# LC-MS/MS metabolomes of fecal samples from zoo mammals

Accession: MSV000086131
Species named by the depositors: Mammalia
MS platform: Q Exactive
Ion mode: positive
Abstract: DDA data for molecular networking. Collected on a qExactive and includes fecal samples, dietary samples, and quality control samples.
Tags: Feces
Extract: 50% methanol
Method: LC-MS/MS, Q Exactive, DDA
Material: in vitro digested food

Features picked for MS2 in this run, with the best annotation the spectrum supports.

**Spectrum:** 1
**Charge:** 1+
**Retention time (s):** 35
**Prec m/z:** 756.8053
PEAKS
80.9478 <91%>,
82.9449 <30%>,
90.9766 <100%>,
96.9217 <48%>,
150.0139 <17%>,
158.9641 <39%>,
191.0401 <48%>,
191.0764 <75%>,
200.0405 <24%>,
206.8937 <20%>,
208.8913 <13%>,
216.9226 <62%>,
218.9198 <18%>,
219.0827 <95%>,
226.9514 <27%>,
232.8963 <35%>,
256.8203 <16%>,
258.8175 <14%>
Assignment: Unknown.

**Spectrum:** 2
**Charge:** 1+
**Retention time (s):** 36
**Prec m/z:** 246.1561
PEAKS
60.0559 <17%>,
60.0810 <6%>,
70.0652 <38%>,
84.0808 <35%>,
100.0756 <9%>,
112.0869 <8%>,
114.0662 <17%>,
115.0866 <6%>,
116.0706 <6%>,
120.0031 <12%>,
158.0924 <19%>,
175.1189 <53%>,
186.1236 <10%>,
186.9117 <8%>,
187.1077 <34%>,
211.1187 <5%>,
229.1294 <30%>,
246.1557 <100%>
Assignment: Peaks explained: 175.1189 C6H15N4O2+, 84.0808 C5H10N+, 70.0652 C4H8N+. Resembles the [M+H]+ spectrum of 2-(2-amino-5-carbamimidamidopentanamido)-3-methylpentanoic acid (CCC(C)C(NC(=O)C(N)CCCN=C(N)N)C(=O)O, m/z 288.2030); the precursor differs by -C3H6. So [M+H]+ of C9H19N5O3. The link is tentative.

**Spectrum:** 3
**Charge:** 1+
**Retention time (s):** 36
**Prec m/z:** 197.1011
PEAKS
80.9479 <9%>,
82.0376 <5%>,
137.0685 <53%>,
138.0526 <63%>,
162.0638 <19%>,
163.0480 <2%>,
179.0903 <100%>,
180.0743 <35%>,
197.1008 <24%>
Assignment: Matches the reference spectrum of Arginine. Formula C6H14N4O2, ion [M+Na]+, structure N=C(N)NCCCC(N)C(=O)O. Regioisomers cannot be ruled out by MS2. Belongs to Carboxylic acids and derivatives.
